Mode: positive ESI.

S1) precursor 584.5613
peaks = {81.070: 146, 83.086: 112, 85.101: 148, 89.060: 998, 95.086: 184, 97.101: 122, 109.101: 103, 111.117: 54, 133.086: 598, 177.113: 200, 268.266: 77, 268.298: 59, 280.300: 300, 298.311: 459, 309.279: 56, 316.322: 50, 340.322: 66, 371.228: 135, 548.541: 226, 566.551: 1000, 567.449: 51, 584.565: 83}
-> Ion C36H74NO4+, likely [M+H]+ of C36H73NO4; structure open. Class: Sphingolipids. Estimated probability 0.98. Elutes at 13.0 min.
Peaks:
- m/z 81.070 C6H9+
- m/z 83.086 C6H11+
- m/z 85.101 C6H13+
- m/z 95.086 C7H11+
- m/z 97.101 C7H13+
- m/z 109.101 C8H13+
- m/z 111.117 C8H15+
- m/z 280.300 C19H38N+
- m/z 298.311 C19H40NO+
- m/z 309.279 C20H37O2+
- m/z 316.322 C19H42NO2+
- m/z 340.322 C21H42NO2+
- m/z 548.541 C36H70NO2+ (loss of 2 H2O)
- m/z 566.551 C36H72NO3+ (loss of H2O)
- m/z 584.565 precursor

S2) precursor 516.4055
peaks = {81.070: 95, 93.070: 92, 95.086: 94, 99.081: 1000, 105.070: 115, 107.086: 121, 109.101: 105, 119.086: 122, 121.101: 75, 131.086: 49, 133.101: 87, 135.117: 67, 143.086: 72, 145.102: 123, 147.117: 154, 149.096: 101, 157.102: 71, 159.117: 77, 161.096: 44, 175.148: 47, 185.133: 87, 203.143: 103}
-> The ion is C32H54NO4+. Estimated probability 1.00. Elutes at 11.6 min.
Peaks:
- m/z 81.070 C6H9+
- m/z 93.070 C7H9+
- m/z 95.086 C7H11+
- m/z 99.081 C6H11O+
- m/z 105.070 C8H9+
- m/z 107.086 C8H11+
- m/z 109.101 C8H13+
- m/z 119.086 C9H11+
- m/z 121.101 C9H13+
- m/z 131.086 C10H11+
- m/z 135.117 C10H15+
- m/z 143.086 C11H11+
- m/z 145.102 C11H13+
- m/z 147.117 C11H15+
- m/z 149.096 C10H13O+
- m/z 157.102 C12H13+
- m/z 159.117 C12H15+
- m/z 161.096 C11H13O+
- m/z 175.148 C13H19+
- m/z 185.133 C14H17+
- m/z 203.143 C14H19O+

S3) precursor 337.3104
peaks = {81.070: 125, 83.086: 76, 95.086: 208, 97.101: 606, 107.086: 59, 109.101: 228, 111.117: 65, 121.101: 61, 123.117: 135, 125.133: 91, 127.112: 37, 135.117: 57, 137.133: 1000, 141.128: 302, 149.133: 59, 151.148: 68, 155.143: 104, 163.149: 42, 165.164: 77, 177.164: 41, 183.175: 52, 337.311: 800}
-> The ion is C22H41O2+. Estimated probability 0.95. Elutes at 11.2 min.
Peaks:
- m/z 81.070 C6H9+
- m/z 83.086 C6H11+
- m/z 95.086 C7H11+
- m/z 97.101 C7H13+
- m/z 107.086 C8H11+
- m/z 109.101 C8H13+
- m/z 111.117 C8H15+
- m/z 121.101 C9H13+
- m/z 123.117 C9H15+
- m/z 125.133 C9H17+
- m/z 135.117 C10H15+
- m/z 137.133 C10H17+
- m/z 141.128 C9H17O+
- m/z 149.133 C11H17+
- m/z 151.148 C11H19+
- m/z 155.143 C10H19O+
- m/z 163.149 C12H19+
- m/z 165.164 C12H21+
- m/z 177.164 C13H21+
- m/z 183.175 C12H23O+
- m/z 337.311 precursor

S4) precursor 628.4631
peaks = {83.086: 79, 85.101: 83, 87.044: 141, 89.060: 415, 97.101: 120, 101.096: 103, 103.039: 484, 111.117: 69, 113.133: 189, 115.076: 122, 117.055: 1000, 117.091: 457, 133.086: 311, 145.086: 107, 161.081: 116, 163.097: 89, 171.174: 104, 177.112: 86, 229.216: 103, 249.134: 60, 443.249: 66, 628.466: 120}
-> Ion C31H66NO11+, likely [M+NH4]+ of C31H62O11; structure open. Class: Carboxylic acids and derivatives. Estimated probability 0.99. Elutes at 10.9 min.
Ranked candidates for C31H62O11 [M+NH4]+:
- CCCCCCCCCCCCOCCOCCOCCOCCOCCOCCOCCOCCOCC(=O)OC: 0.10
- something else: 0.90
Peaks:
- m/z 83.086 C6H11+
- m/z 85.101 C6H13+
- m/z 87.044 C4H7O2+
- m/z 89.060 C4H9O2+
- m/z 97.101 C7H13+
- m/z 101.096 C6H13O+
- m/z 103.039 C4H7O3+
- m/z 111.117 C8H15+
- m/z 113.133 C8H17+
- m/z 115.076 C6H11O2+
- m/z 117.055 C5H9O3+
- m/z 117.091 C6H13O2+
- m/z 145.086 C7H13O3+
- m/z 161.081 C7H13O4+
- m/z 163.097 C7H15O4+
- m/z 171.174 C11H23O+
- m/z 177.112 C8H17O4+
- m/z 229.216 C14H29O2+
- m/z 249.134 C11H21O6+
- m/z 443.249 C19H39O11+
- m/z 628.466 precursor

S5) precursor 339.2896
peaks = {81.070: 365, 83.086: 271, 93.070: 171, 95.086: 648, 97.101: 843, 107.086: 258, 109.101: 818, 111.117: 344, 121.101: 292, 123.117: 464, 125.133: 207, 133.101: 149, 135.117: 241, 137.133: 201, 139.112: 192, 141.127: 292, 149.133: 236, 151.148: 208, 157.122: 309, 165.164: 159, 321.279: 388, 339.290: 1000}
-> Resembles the [M+H]+ spectrum of FA 18:2 (m/z 281.2475); the precursor differs by +C3H6O. Ion C21H39O3+, neutral C21H38O3. The scaffold is a hypothesis. Elutes at 10.8 min.
Peaks:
- m/z 81.070 C6H9+
- m/z 83.086 C6H11+
- m/z 93.070 C7H9+
- m/z 95.086 C7H11+
- m/z 97.101 C7H13+
- m/z 107.086 C8H11+
- m/z 109.101 C8H13+
- m/z 111.117 C8H15+
- m/z 121.101 C9H13+
- m/z 123.117 C9H15+
- m/z 125.133 C9H17+
- m/z 135.117 C10H15+
- m/z 137.133 C10H17+
- m/z 139.112 C9H15O+
- m/z 141.127 C9H17O+
- m/z 149.133 C11H17+
- m/z 151.148 C11H19+
- m/z 157.122 C9H17O2+
- m/z 165.164 C12H21+
- m/z 321.279 C21H37O2+ (loss of H2O)
- m/z 339.290 precursor

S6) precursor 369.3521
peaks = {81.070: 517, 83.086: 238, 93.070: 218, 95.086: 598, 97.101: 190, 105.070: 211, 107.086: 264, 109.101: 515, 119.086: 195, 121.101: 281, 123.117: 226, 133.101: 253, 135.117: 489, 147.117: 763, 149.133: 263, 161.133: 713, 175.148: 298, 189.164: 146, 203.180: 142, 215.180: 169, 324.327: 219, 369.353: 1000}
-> The ion is C27H45+. Class: Steroids and steroid derivatives. Estimated probability 1.00. Elutes at 11.6 min.
Peaks:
- m/z 81.070 C6H9+
- m/z 83.086 C6H11+
- m/z 93.070 C7H9+
- m/z 95.086 C7H11+
- m/z 97.101 C7H13+
- m/z 105.070 C8H9+
- m/z 107.086 C8H11+
- m/z 109.101 C8H13+
- m/z 119.086 C9H11+
- m/z 121.101 C9H13+
- m/z 123.117 C9H15+
- m/z 135.117 C10H15+
- m/z 147.117 C11H15+
- m/z 149.133 C11H17+
- m/z 161.133 C12H17+
- m/z 175.148 C13H19+
- m/z 189.164 C14H21+
- m/z 203.180 C15H23+
- m/z 215.180 C16H23+
- m/z 369.353 precursor

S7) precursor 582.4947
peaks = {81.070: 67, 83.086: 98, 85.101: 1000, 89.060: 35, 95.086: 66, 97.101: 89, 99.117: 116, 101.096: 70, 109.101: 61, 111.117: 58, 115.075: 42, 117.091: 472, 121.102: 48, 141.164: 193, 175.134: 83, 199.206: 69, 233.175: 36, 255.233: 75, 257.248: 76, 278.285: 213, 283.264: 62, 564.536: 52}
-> The ion is C31H68NO8+. Class: Organooxygen compounds. Estimated probability 0.95. Elutes at 12.0 min.
Peaks:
- m/z 81.070 C6H9+
- m/z 83.086 C6H11+
- m/z 85.101 C6H13+
- m/z 95.086 C7H11+
- m/z 97.101 C7H13+
- m/z 99.117 C7H15+
- m/z 101.096 C6H13O+
- m/z 109.101 C8H13+
- m/z 111.117 C8H15+
- m/z 115.075 C6H11O2+
- m/z 117.091 C6H13O2+
- m/z 121.102 C9H13+
- m/z 141.164 C10H21+
- m/z 175.134 C9H19O3+
- m/z 199.206 C13H27O+
- m/z 257.248 C16H33O2+
- m/z 278.285 C19H36N+
- m/z 283.264 C18H35O2+

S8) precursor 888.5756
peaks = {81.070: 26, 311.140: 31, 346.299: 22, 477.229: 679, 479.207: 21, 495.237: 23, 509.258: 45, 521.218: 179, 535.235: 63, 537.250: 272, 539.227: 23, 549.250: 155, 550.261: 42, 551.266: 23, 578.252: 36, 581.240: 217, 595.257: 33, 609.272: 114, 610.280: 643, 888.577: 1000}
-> No annotation. Elutes at 12.8 min.

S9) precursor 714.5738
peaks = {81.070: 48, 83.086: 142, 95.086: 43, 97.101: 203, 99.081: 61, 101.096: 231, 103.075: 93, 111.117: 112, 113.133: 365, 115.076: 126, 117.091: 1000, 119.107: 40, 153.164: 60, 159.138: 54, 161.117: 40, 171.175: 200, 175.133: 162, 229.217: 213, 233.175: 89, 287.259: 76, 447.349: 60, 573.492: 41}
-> Ion C37H80NO11+, likely [M+NH4]+ of C37H76O11; structure open. Class: Organooxygen compounds. Estimated probability 0.90. Elutes at 11.7 min.
Peaks:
- m/z 81.070 C6H9+
- m/z 83.086 C6H11+
- m/z 95.086 C7H11+
- m/z 97.101 C7H13+
- m/z 99.081 C6H11O+
- m/z 101.096 C6H13O+
- m/z 103.075 C5H11O2+
- m/z 111.117 C8H15+
- m/z 113.133 C8H17+
- m/z 115.076 C6H11O2+
- m/z 117.091 C6H13O2+
- m/z 153.164 C11H21+
- m/z 159.138 C9H19O2+
- m/z 171.175 C11H23O+
- m/z 175.133 C9H19O3+
- m/z 229.217 C14H29O2+
- m/z 233.175 C12H25O4+
- m/z 287.259 C17H35O3+

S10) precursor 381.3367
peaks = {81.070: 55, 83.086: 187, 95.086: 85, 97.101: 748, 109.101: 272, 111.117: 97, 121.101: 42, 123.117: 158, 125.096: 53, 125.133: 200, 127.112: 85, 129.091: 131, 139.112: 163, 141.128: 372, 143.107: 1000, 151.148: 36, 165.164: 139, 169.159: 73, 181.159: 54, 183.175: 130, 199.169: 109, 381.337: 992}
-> Best ion formula, uncertain: C24H45O3+. Estimated probability 0.87. Elutes at 11.2 min.
Peaks:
- m/z 81.070 C6H9+
- m/z 83.086 C6H11+
- m/z 95.086 C7H11+
- m/z 97.101 C7H13+
- m/z 109.101 C8H13+
- m/z 111.117 C8H15+
- m/z 121.101 C9H13+
- m/z 123.117 C9H15+
- m/z 125.096 C8H13O+
- m/z 125.133 C9H17+
- m/z 127.112 C8H15O+
- m/z 129.091 C7H13O2+
- m/z 139.112 C9H15O+
- m/z 141.128 C9H17O+
- m/z 143.107 C8H15O2+
- m/z 165.164 C12H21+
- m/z 169.159 C11H21O+
- m/z 181.159 C12H21O+
- m/z 183.175 C12H23O+
- m/z 199.169 C12H23O2+
- m/z 381.337 precursor

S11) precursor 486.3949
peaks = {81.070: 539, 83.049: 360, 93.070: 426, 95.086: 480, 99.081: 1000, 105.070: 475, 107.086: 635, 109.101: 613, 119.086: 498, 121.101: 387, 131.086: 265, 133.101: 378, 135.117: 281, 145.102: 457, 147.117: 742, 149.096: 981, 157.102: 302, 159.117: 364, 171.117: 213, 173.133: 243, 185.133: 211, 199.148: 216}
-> The ion is C31H52NO3+. Class: Prenol lipids. Estimated probability 0.97. Elutes at 12.0 min.
Peaks:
- m/z 81.070 C6H9+
- m/z 83.049 C5H7O+
- m/z 93.070 C7H9+
- m/z 95.086 C7H11+
- m/z 99.081 C6H11O+
- m/z 105.070 C8H9+
- m/z 107.086 C8H11+
- m/z 109.101 C8H13+
- m/z 119.086 C9H11+
- m/z 121.101 C9H13+
- m/z 131.086 C10H11+
- m/z 135.117 C10H15+
- m/z 145.102 C11H13+
- m/z 147.117 C11H15+
- m/z 149.096 C10H13O+
- m/z 157.102 C12H13+
- m/z 159.117 C12H15+
- m/z 171.117 C13H15+
- m/z 173.133 C13H17+
- m/z 185.133 C14H17+
- m/z 199.148 C15H19+

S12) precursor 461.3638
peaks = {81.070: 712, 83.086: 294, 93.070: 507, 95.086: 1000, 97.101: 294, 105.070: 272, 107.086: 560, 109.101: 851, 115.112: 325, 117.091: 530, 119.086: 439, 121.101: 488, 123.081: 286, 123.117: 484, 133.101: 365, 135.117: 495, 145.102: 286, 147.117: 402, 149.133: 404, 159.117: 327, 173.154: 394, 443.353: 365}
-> The ion is C29H49O4+. Estimated probability 1.00. Elutes at 11.7 min.
Peaks:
- m/z 81.070 C6H9+
- m/z 83.086 C6H11+
- m/z 93.070 C7H9+
- m/z 95.086 C7H11+
- m/z 97.101 C7H13+
- m/z 105.070 C8H9+
- m/z 107.086 C8H11+
- m/z 109.101 C8H13+
- m/z 115.112 C7H15O+
- m/z 117.091 C6H13O2+
- m/z 119.086 C9H11+
- m/z 121.101 C9H13+
- m/z 123.081 C8H11O+
- m/z 123.117 C9H15+
- m/z 135.117 C10H15+
- m/z 145.102 C11H13+
- m/z 147.117 C11H15+
- m/z 149.133 C11H17+
- m/z 159.117 C12H15+
- m/z 173.154 C10H21O2+
- m/z 443.353 C29H47O3+ (loss of H2O)

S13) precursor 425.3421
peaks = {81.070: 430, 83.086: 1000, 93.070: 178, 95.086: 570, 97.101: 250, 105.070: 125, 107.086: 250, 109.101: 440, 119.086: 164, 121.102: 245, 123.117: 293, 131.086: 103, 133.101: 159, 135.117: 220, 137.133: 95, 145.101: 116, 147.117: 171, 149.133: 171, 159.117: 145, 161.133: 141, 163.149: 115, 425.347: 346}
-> The ion is C29H45O2+. Class: Steroids and steroid derivatives. Estimated probability 0.99. Elutes at 11.7 min.
Peaks:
- m/z 81.070 C6H9+
- m/z 83.086 C6H11+
- m/z 93.070 C7H9+
- m/z 95.086 C7H11+
- m/z 97.101 C7H13+
- m/z 105.070 C8H9+
- m/z 107.086 C8H11+
- m/z 109.101 C8H13+
- m/z 119.086 C9H11+
- m/z 121.102 C9H13+
- m/z 123.117 C9H15+
- m/z 131.086 C10H11+
- m/z 135.117 C10H15+
- m/z 137.133 C10H17+
- m/z 145.101 C11H13+
- m/z 147.117 C11H15+
- m/z 149.133 C11H17+
- m/z 159.117 C12H15+
- m/z 161.133 C12H17+
- m/z 163.149 C12H19+
- m/z 425.347 precursor

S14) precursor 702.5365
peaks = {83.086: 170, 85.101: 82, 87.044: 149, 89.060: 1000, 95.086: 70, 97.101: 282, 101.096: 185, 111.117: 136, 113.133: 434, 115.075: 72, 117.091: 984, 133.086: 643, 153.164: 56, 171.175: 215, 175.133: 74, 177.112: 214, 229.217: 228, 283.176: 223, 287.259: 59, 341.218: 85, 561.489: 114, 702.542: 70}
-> Ion C35H76NO12+, likely [M+NH4]+ of C35H72O12; structure open. Class: Organooxygen compounds. Estimated probability 0.97. Elutes at 10.9 min.
Ranked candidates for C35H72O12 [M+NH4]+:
- CCCCCCCCOCC(C)OCC(C)OCC(C)OCC(C)OCC(C)OCCOCCOCCOCCOCCOCCO (in silico): 0.14
- something else: 0.86
Peaks:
- m/z 83.086 C6H11+
- m/z 85.101 C6H13+
- m/z 87.044 C4H7O2+
- m/z 89.060 C4H9O2+
- m/z 95.086 C7H11+
- m/z 97.101 C7H13+
- m/z 101.096 C6H13O+
- m/z 111.117 C8H15+
- m/z 113.133 C8H17+
- m/z 115.075 C6H11O2+
- m/z 117.091 C6H13O2+
- m/z 153.164 C11H21+
- m/z 171.175 C11H23O+
- m/z 175.133 C9H19O3+
- m/z 177.112 C8H17O4+
- m/z 229.217 C14H29O2+
- m/z 283.176 C12H27O7+
- m/z 341.218 C15H33O8+
- m/z 702.542 precursor

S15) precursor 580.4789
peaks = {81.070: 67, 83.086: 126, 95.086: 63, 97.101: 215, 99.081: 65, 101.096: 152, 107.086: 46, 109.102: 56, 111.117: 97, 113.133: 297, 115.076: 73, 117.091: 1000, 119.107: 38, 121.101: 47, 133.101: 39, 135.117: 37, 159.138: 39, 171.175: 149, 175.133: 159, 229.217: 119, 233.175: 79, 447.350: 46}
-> The ion is C31H66NO8+. This ion alone may not settle the call. Estimated probability 0.92. Elutes at 11.4 min.
Peaks:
- m/z 81.070 C6H9+
- m/z 83.086 C6H11+
- m/z 95.086 C7H11+
- m/z 97.101 C7H13+
- m/z 99.081 C6H11O+
- m/z 101.096 C6H13O+
- m/z 107.086 C8H11+
- m/z 109.102 C8H13+
- m/z 111.117 C8H15+
- m/z 113.133 C8H17+
- m/z 115.076 C6H11O2+
- m/z 117.091 C6H13O2+
- m/z 121.101 C9H13+
- m/z 171.175 C11H23O+
- m/z 175.133 C9H19O3+
- m/z 229.217 C14H29O2+
- m/z 233.175 C12H25O4+

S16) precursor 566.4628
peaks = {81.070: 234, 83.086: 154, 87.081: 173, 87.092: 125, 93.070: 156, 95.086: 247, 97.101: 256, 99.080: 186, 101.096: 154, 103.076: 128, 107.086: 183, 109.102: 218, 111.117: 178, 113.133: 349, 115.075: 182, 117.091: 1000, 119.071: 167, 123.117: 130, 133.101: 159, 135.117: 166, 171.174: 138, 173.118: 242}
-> The ion is C30H64NO8+. This ion alone may not settle the call. Estimated probability 0.94. Elutes at 11.2 min.
Peaks:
- m/z 81.070 C6H9+
- m/z 83.086 C6H11+
- m/z 87.081 C5H11O+
- m/z 93.070 C7H9+
- m/z 95.086 C7H11+
- m/z 97.101 C7H13+
- m/z 99.080 C6H11O+
- m/z 101.096 C6H13O+
- m/z 103.076 C5H11O2+
- m/z 107.086 C8H11+
- m/z 109.102 C8H13+
- m/z 111.117 C8H15+
- m/z 113.133 C8H17+
- m/z 115.075 C6H11O2+
- m/z 117.091 C6H13O2+
- m/z 119.071 C5H11O3+
- m/z 123.117 C9H15+
- m/z 135.117 C10H15+
- m/z 171.174 C11H23O+
- m/z 173.118 C9H17O3+

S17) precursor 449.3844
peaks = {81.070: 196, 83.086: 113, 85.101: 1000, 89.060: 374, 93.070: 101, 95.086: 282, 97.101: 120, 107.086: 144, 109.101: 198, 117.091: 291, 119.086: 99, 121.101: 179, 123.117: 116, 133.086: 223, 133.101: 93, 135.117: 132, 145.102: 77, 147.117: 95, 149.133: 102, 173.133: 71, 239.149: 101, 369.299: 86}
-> Ion C25H53O6+, likely [M+H]+ of C25H52O6; structure open. Estimated probability 0.91. Elutes at 11.5 min.
Ranked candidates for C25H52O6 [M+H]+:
- CCCCCCCCCCOCC(C)OCC(C)OCC(C)OCC(C)OCC(C)O (in silico): 0.10
- CCCCCCCCCCOC(C)COC(C)COC(C)COC(C)COC(C)CO: 0.09
- CC(C)CCCC(C)CCCC(C)CCOCCOCCOCCOCCOCCO: 0.03
- something else: 0.78
Peaks:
- m/z 81.070 C6H9+
- m/z 83.086 C6H11+
- m/z 85.101 C6H13+
- m/z 93.070 C7H9+
- m/z 95.086 C7H11+
- m/z 97.101 C7H13+
- m/z 107.086 C8H11+
- m/z 109.101 C8H13+
- m/z 117.091 C6H13O2+
- m/z 119.086 C9H11+
- m/z 121.101 C9H13+
- m/z 123.117 C9H15+
- m/z 135.117 C10H15+
- m/z 145.102 C11H13+
- m/z 147.117 C11H15+
- m/z 149.133 C11H17+
- m/z 173.133 C13H17+
- m/z 239.149 C10H23O6+

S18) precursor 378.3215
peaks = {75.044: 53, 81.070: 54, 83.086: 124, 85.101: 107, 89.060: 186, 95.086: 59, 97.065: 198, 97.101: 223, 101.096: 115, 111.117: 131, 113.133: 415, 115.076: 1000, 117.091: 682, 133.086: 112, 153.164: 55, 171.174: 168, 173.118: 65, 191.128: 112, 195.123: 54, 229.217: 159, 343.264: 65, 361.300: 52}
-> Ion C20H44NO5+, likely [M+NH4]+ of C20H40O5; structure open. Estimated probability 0.92. Elutes at 10.9 min.
Peaks:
- m/z 75.044 C3H7O2+
- m/z 81.070 C6H9+
- m/z 83.086 C6H11+
- m/z 85.101 C6H13+
- m/z 95.086 C7H11+
- m/z 97.065 C6H9O+
- m/z 97.101 C7H13+
- m/z 101.096 C6H13O+
- m/z 111.117 C8H15+
- m/z 113.133 C8H17+
- m/z 115.076 C6H11O2+
- m/z 117.091 C6H13O2+
- m/z 153.164 C11H21+
- m/z 171.174 C11H23O+
- m/z 173.118 C9H17O3+
- m/z 191.128 C9H19O4+
- m/z 195.123 C8H19O5+
- m/z 229.217 C14H29O2+

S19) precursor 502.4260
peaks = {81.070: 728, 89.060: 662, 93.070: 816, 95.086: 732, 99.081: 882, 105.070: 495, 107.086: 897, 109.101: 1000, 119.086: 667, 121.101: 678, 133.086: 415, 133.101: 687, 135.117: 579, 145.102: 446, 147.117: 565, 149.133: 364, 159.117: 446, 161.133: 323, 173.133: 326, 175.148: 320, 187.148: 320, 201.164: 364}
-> Ion C32H56NO3+, likely [M+NH4]+ of C32H52O3; structure open. Estimated probability 0.97. Elutes at 12.1 min.
Peaks:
- m/z 81.070 C6H9+
- m/z 93.070 C7H9+
- m/z 95.086 C7H11+
- m/z 99.081 C6H11O+
- m/z 105.070 C8H9+
- m/z 107.086 C8H11+
- m/z 109.101 C8H13+
- m/z 119.086 C9H11+
- m/z 121.101 C9H13+
- m/z 135.117 C10H15+
- m/z 145.102 C11H13+
- m/z 147.117 C11H15+
- m/z 149.133 C11H17+
- m/z 159.117 C12H15+
- m/z 161.133 C12H17+
- m/z 173.133 C13H17+
- m/z 175.148 C13H19+
- m/z 187.148 C14H19+
- m/z 201.164 C15H21+

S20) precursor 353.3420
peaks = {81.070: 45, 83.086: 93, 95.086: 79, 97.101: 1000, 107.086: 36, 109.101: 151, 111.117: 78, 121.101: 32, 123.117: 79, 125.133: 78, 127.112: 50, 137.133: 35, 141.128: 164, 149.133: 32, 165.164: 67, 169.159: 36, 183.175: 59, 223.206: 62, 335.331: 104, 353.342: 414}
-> The ion is C23H45O2+. Estimated probability 0.99. Elutes at 11.3 min.
Peaks:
- m/z 81.070 C6H9+
- m/z 83.086 C6H11+
- m/z 95.086 C7H11+
- m/z 97.101 C7H13+
- m/z 109.101 C8H13+
- m/z 111.117 C8H15+
- m/z 123.117 C9H15+
- m/z 125.133 C9H17+
- m/z 127.112 C8H15O+
- m/z 141.128 C9H17O+
- m/z 165.164 C12H21+
- m/z 183.175 C12H23O+
- m/z 223.206 C15H27O+
- m/z 335.331 C23H43O+ (loss of H2O)
- m/z 353.342 precursor

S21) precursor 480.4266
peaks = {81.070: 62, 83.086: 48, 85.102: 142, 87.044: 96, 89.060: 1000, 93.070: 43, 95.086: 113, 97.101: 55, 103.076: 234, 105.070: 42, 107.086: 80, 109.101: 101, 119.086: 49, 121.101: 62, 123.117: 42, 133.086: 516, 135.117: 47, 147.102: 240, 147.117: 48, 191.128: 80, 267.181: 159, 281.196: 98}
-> Ion C26H58NO6+, likely [M+NH4]+ of C26H54O6; structure open. Class: Organooxygen compounds. Estimated probability 0.94. Elutes at 11.7 min.
Ranked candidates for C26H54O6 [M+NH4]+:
- CCCCCCCCCCCCCCOCC(C)OCC(C)OCCOCCOCCO: 0.21
- 2-[2-[2-[2-(2-hexadecoxyethoxy)ethoxy]ethoxy]ethoxy]ethanol, CCCCCCCCCCCCCCCCOCCOCCOCCOCCOCCO: 0.04
- something else: 0.75
Peaks:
- m/z 81.070 C6H9+
- m/z 83.086 C6H11+
- m/z 85.102 C6H13+
- m/z 87.044 C4H7O2+
- m/z 93.070 C7H9+
- m/z 95.086 C7H11+
- m/z 97.101 C7H13+
- m/z 103.076 C5H11O2+
- m/z 105.070 C8H9+
- m/z 107.086 C8H11+
- m/z 109.101 C8H13+
- m/z 119.086 C9H11+
- m/z 121.101 C9H13+
- m/z 123.117 C9H15+
- m/z 135.117 C10H15+
- m/z 147.102 C7H15O3+
- m/z 147.117 C11H15+
- m/z 191.128 C9H19O4+
- m/z 267.181 C12H27O6+
- m/z 281.196 C13H29O6+

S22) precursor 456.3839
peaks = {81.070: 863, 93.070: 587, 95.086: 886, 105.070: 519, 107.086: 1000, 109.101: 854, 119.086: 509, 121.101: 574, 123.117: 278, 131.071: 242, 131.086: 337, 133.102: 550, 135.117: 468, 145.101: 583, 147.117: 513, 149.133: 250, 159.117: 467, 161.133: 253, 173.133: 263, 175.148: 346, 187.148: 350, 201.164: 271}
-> Ion C30H50NO2+, likely [M+NH4]+ of C30H46O2; structure open. Estimated probability 0.94. Elutes at 12.5 min.
Peaks:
- m/z 81.070 C6H9+
- m/z 93.070 C7H9+
- m/z 95.086 C7H11+
- m/z 105.070 C8H9+
- m/z 107.086 C8H11+
- m/z 109.101 C8H13+
- m/z 119.086 C9H11+
- m/z 121.101 C9H13+
- m/z 123.117 C9H15+
- m/z 131.086 C10H11+
- m/z 135.117 C10H15+
- m/z 145.101 C11H13+
- m/z 147.117 C11H15+
- m/z 149.133 C11H17+
- m/z 159.117 C12H15+
- m/z 161.133 C12H17+
- m/z 173.133 C13H17+
- m/z 175.148 C13H19+
- m/z 187.148 C14H19+
- m/z 201.164 C15H21+

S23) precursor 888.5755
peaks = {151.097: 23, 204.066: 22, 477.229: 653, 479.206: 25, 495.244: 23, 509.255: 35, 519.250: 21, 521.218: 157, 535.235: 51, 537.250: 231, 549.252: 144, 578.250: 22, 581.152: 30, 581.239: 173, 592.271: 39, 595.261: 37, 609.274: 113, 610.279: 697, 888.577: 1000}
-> Not annotated. Elutes at 12.3 min.

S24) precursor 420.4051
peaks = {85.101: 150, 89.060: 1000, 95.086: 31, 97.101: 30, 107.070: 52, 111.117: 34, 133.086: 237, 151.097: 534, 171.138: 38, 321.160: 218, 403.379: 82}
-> Ion C24H54NO4+, likely [M+NH4]+ of C24H50O4; structure open. Class: Organooxygen compounds. Estimated probability 0.95. Elutes at 12.7 min.
Ranked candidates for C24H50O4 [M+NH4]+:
- 2-[2-(2-octadecoxyethoxy)ethoxy]ethanol, CCCCCCCCCCCCCCCCCCOCCOCCOCCO: 0.46
- CC(C)CCCCCCCCCCCCCCCOCCOCCOCCO (in silico): 0.06
- something else: 0.48
Peaks:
- m/z 85.101 C6H13+
- m/z 107.070 C4H11O3+
- m/z 151.097 C6H15O4+
- m/z 403.379 C24H51O4+ (loss of NH3)

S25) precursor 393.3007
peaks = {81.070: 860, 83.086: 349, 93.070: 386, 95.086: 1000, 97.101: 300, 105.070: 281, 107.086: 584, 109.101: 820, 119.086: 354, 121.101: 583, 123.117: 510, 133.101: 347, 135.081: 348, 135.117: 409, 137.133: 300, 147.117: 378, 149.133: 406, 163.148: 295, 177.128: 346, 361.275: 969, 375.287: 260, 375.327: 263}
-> Formula only (level 4): ion C24H41O4+; adduct uncertain. Elutes at 11.4 min.
Peaks:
- m/z 81.070 C6H9+
- m/z 83.086 C6H11+
- m/z 93.070 C7H9+
- m/z 95.086 C7H11+
- m/z 97.101 C7H13+
- m/z 105.070 C8H9+
- m/z 107.086 C8H11+
- m/z 109.101 C8H13+
- m/z 119.086 C9H11+
- m/z 121.101 C9H13+
- m/z 123.117 C9H15+
- m/z 135.081 C9H11O+
- m/z 135.117 C10H15+
- m/z 137.133 C10H17+
- m/z 147.117 C11H15+
- m/z 149.133 C11H17+
- m/z 163.148 C12H19+
- m/z 177.128 C12H17O+
- m/z 361.275 C23H37O3+ (loss of CH4O)

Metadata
Source given for the study: environmental samples
Acquired on: Q Exactive
Preparation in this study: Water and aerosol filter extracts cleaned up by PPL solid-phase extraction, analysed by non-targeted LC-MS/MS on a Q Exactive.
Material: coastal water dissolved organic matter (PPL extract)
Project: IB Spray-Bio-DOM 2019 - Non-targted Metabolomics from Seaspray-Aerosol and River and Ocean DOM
